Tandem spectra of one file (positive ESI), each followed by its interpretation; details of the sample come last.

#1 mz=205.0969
+++ > 50 %: 118.065 [C8H8N+ (*c1c[nH]c2ccccc12)] / 143.072 [C10H9N+•] / 146.060 [C9H8NO+ loss of C2H5NO]. ++ 10–50 %: 115.054 [C9H7+ loss of C2H6N2O2] / 117.058 / 130.065 [C9H8N+ indolylmethyl (quinolinium)] / 132.081 [C9H10N+ (*Cc1c[nH]c2ccccc12)] / 142.064 / 144.080 [C10H10N+ loss of CH3NO2] / 170.060 [C11H8NO+ loss of H2O + NH3].
Which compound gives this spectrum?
C11H12N2O2, seen as [M+H]+. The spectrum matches Tryptophan, NC(Cc1c[nH]c2ccccc12)C(=O)O (MSI level 2). Compound class: Organoheterocyclic compounds > Indoles and derivatives. RT = 0.8 min

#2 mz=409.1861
+++ > 50 %: 188.070 [C11H10NO2+]. ++ 10–50 %: 146.060 [C9H8NO+] / 189.075. + ≤ 10 %: 118.067 / 144.081 [C10H10N+] / 147.063 / 159.092 [C10H11N2+] / 170.060 / 205.097 [C11H13N2O2+].
What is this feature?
Composition C22H25N4O4+; not identified further. Class: Indoles and derivatives. (p = 0.99). RT = 0.8 min.
Possible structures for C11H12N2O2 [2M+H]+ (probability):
30% Tryptophan, NC(Cc1c[nH]c2ccccc12)C(=O)O
70% none of these

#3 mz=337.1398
+++ > 50 %: 146.059 [C9H8NO+] / 188.070 [C11H10NO2+]. ++ 10–50 %: 118.065 [C8H8N+] / 130.064 / 132.079 / 144.081 [C10H10N+] / 170.058 / 183.091 [C12H11N2+] / 229.099 / 302.101 [C16H16NO5+ loss of H2O + NH3].
Best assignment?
Ion C16H21N2O6+, likely [M+H]+ of C16H20N2O6; structure open. (p = 0.97). RT = 0.9 min.
Possible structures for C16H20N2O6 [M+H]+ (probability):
11% NC(Cc1cn(C2OCC(O)C(O)C2O)c2ccccc12)C(=O)O
9% NC(Cc1cn(C2OC(CO)C(O)C2O)c2ccccc12)C(=O)O (in silico)
8% O=C(O)C1Cc2c([nH]c3ccccc23)C(C(O)C(O)C(O)CO)N1
7% NC(Cc1c(C2OCC(O)C(O)C2O)[nH]c2ccccc12)C(=O)O
65% none of these

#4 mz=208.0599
+++ > 50 %: 162.055 [C9H8NO2+ loss of CH2O2]. ++ 10–50 %: 116.050 [C8H6N+ loss of C2H4O4] / 134.060 [C8H8NO+ loss of C2H2O3] / 144.042. + ≤ 10 %: 106.067 / 107.052 / 116.988 / 135.064 / 148.039 [C8H6NO2+ loss of C2H4O2] / 163.055.
Identity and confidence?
Composition C10H10NO4+; not identified further. Another ion of the same compound would help confirm this. (p = 0.94). RT = 1.3 min

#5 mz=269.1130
+++ > 50 %: 134.096 [C9H12N+] / 178.086 [C10H12NO2+ loss of C2H5NO3]. ++ 10–50 %: 135.102 / 160.075 [C10H10NO+] / 205.095. + ≤ 10 %: 124.040 [C6H6NO2+] / 132.080 [C9H10N+] / 162.092 / 179.089 / 206.105.
Identity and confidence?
Ion C12H17N2O5+, likely [M+H]+ of C12H16N2O5; structure open. Class: Carboxylic acids and derivatives. (p = 0.91). RT = 1.7 min.
Possible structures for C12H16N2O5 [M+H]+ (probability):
19% NC(CCCCn1c(C=O)ccc1C(=O)O)C(=O)O (in silico)
81% none of these

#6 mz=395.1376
+++ > 50 %: 156.011 [C6H6NO2S+] / 204.043 [C6H10N3O3S+] / 395.138 [C17H23N4O5S+ (precursor)]. ++ 10–50 %: 99.045 / 108.043 [C4H4N4+•] / 117.055 [C5H9O3+] / 124.087 [C6H10N3+] / 186.033 / 272.059 [C11H14NO5S+] / 279.091 [C12H15N4O2S+].
Identity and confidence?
Ion C17H23N4O5S+, likely [M+H]+ of C17H22N4O5S; structure open. Class: Benzene and substituted derivatives. (p = 0.93). RT = 2.7 min.
Possible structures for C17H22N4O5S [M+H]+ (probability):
17% Cc1cc(C)nc(NS(=O)(=O)c2ccc(NC3CC(O)C(CO)O3)cc2)n1 (in silico)
83% none of these

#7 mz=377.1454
+++ > 50 %: 243.088 [C12H11N4O2+ (*n1c2nc(=O)nc(O)c-2nc2cc(C)c(C)cc21)]. ++ 10–50 %: 172.087 [C10H10N3+] / 216.076 / 244.090 / 377.145 [C17H21N4O6+ (precursor)]. + ≤ 10 %: 198.065 [C11H8N3O+] / 200.081 [C11H10N3O+] / 359.136 [C17H19N4O5+ loss of H2O].
Annotation?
Riboflavin, C17H20N4O6, [M+H]+, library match (level 2). SMILES Cc1cc2nc3c(O)nc(=O)nc-3n(CC(O)C(O)C(O)CO)c2cc1C. (Pteridines and derivatives). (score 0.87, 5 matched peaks). RT = 2.8 min

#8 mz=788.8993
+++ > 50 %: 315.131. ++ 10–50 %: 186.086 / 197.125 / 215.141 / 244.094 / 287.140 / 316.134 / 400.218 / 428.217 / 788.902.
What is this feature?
Not annotated. RT = 3.4 min

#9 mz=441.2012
+++ > 50 %: 177.054 [C10H9O3+]. ++ 10–50 %: 145.028 [C9H5O2+] / 265.155 [C14H21N2O3+]. + ≤ 10 %: 117.033 [C8H5O+] / 146.033 / 147.106 / 149.058 / 178.059 / 248.128 [C14H18NO3+].
What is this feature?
[M+H]+ of C24H28N2O6. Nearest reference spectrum Diferuloyl putrescine, COc1cc(C=CC(=O)NCCCCNC(=O)C=Cc2ccc(O)c(OC)c2)ccc1O; the fit is partial, so an isomer is as likely. Compound class: Benzenoids > Phenols. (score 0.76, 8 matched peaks). RT = 4.0 min

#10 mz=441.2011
+++ > 50 %: 177.054 [C10H9O3+]. ++ 10–50 %: 145.028 [C9H5O2+] / 178.058. + ≤ 10 %: 117.033 [C8H5O+] / 146.031 / 149.059 [C9H9O2+] / 248.131 / 265.154 [C14H21N2O3+].
Annotation?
Level 3: C24H28N2O6 | [M+H]+ | Diferuloyl putrescine or isomer | C(=CC(=O)NCCCCNC(=O)C=Cc1ccc(O)c(OC)c1)c1ccc(O)c(OC)c1. Compound class: Benzenoids > Phenols. RT = 4.1 min

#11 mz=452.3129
+++ > 50 %: 452.312 [C24H42N3O5+ (precursor)]. ++ 10–50 %: 110.072 [C5H8N3+] / 156.077 [C6H10N3O2+] / 406.305 [C23H40N3O3+ loss of CH2O2]. + ≤ 10 %: 95.062 / 112.089 / 139.048 / 183.103 [C13H13N+•] / 407.307 / 408.322 [C23H42N3O3+ loss of CO2].
Annotation?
Ion C24H42N3O5+, likely [M+H]+ of C24H41N3O5; structure open. Class: Carboxylic acids and derivatives. (p = 0.91). RT = 4.3 min.
Possible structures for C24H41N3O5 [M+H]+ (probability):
12% O=C(O)CCCCCCCCCCCCCCCCC(=O)NC(Cc1cnc[nH]1)C(=O)O (in silico)
4% O=C(CCCCCCCC1OC1CCCCCCCCO)NC(Cc1cnc[nH]1)C(=O)O (in silico)
84% none of these

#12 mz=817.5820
+++ > 50 %: 355.262 [C24H35O2+]. ++ 10–50 %: 337.252 [C24H33O+] / 356.266 / 373.272 / 374.276. + ≤ 10 %: 173.131 [C13H17+] / 241.195 / 319.241 [C24H31+] / 338.255 / 391.282.
Identity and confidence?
Composition C48H81O10+; not identified further. Class: Steroids and steroid derivatives. (p = 1.00). RT = 4.9 min.
Possible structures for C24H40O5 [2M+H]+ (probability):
30% cholic acid, CC(CCC(=O)O)C1CCC2C3C(O)CC4CC(O)CCC4(C)C3CC(O)C12C
70% none of these

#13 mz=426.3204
+++ > 50 %: 355.263 [C24H35O2+ loss of H9NO3]. ++ 10–50 %: 133.101 [C10H13+] / 159.117 [C12H15+] / 161.132 [C12H17+] / 173.130 / 199.147 [C15H19+] / 213.163 / 337.252 [C24H33O+ loss of H11NO4] / 356.266 / 373.273 [C24H37O3+ loss of 2 H2O + NH3].
What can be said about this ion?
Formula C24H40O5, ion [M+NH4]+. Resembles cholic acid (CC(CCC(=O)O)C1CCC2C3C(O)CC4CC(O)CCC4(C)C3CC(O)C12C) but not peak for peak; possibly an isomer. Belongs to Lipids and lipid-like molecules > Steroids and steroid derivatives. RT = 5.0 min

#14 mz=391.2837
+++ > 50 %: 159.117 [C12H15+] / 355.263 [C24H35O2+ loss of 2 H2O]. ++ 10–50 %: 133.101 [C10H13+] / 135.117 [C10H15+] / 145.101 [C11H13+] / 161.131 / 173.132 [C13H17+] / 199.148 [C15H19+] / 213.163 [C16H21+] / 337.252 [C24H33O+ loss of 3 H2O].
Identity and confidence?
Ion C24H39O4+, likely [M+H]+ of C24H38O4; structure open. Class: Steroids and steroid derivatives. (p = 0.80). RT = 5.0 min.
Possible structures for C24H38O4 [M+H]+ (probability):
9% CC(CCC(=O)O)C1CCC2C3CC(=O)C4CC(O)CCC4(C)C3CCC12C
5% 3beta,7beta-Dihydroxychol-5-en-24-oic Acid, CC(CCC(=O)O)C1CCC2C3C(O)C=C4CC(O)CCC4(C)C3CCC12C
86% none of these

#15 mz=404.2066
+++ > 50 %: 105.070 [C8H9+] / 121.065 [C8H9O+]. ++ 10–50 %: 93.069 [C7H9+]. + ≤ 10 %: 91.055 / 103.055 / 106.074 / 111.043 [C6H7O2+] / 119.049 / 122.068 / 129.054 [C6H9O3+].
Which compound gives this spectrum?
Ion C22H30NO6+, likely [M+NH4]+ of C22H26O6; structure open. (p = 0.95). RT = 5.3 min.
Possible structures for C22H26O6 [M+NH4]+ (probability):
47% Cc1ccc(C2OC3COC(c4ccc(C)cc4)OC3C(C(O)CO)O2)cc1
9% Cc1ccc(C2OCC(C(O)C(O)C3COC(c4ccc(C)cc4)O3)O2)cc1
4% Cc1ccccc1C1OC2COC(c3ccccc3C)OC2C(C(O)CO)O1
3% Cc1ccc(C2OCC(C3OC(c4ccc(C)cc4)OC3C(O)CO)O2)cc1
37% none of these

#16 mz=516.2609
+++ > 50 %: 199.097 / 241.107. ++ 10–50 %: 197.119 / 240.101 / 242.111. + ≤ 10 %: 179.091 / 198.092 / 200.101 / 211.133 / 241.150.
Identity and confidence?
Not annotated. RT = 5.6 min

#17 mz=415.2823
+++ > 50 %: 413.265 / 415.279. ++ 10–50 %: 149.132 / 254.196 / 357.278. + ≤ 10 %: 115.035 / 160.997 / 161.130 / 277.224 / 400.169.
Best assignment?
Unassigned. RT = 5.6 min

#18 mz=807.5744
+++ > 50 %: 415.282 [C24H40NaO4+]. ++ 10–50 %: 413.266 [C24H38NaO4+] / 416.285 / 433.293. + ≤ 10 %: 357.279 [C24H37O2+] / 414.267 / 417.287 / 434.296.
Which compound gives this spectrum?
Composition C48H80NaO8+; not identified further. Class: Steroids and steroid derivatives. (p = 1.00). RT = 6.0 min

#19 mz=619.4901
+++ > 50 %: 321.239 [C18H34NaO3+]. ++ 10–50 %: 322.242 / 540.005. + ≤ 10 %: 331.952 / 393.968 / 415.981 / 455.988 / 475.991 / 477.990 / 558.018.
Annotation?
Composition C36H68NaO6+; not identified further. (p = 0.90). RT = 7.2 min

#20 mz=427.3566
+++ > 50 %: 109.101 [C8H13+] / 133.101 [C10H13+] / 135.117 [C10H15+] / 161.133 [C12H17+] / 173.133 [C13H17+] / 175.150 / 177.164 [C13H21+] / 189.163 [C14H21+] / 201.163 [C15H21+] / 409.345 [C29H45O+ loss of H2O].
Annotation?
Composition C29H47O2+; not identified further. (p = 1.00). RT = 7.3 min

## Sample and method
Organism: Mus musculus
Mass spectrometer: impact
Study design: Mouse caecum tissue extracts were profiled by untargeted LC-MS/MS to study metabolites linked to intestinal FXR agonism and colon cancer. Runs include healthy caecum samples, colorectal cancer samples, solvent blanks, wash runs and standard mixes.
Health: healthy
Extract: methanol-water (1:1)
Material: caecum tissue
Method: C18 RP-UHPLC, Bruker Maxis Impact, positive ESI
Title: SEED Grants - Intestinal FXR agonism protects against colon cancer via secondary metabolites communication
Tags: SEED Grants, Mouse, GNPS, Metabolomics
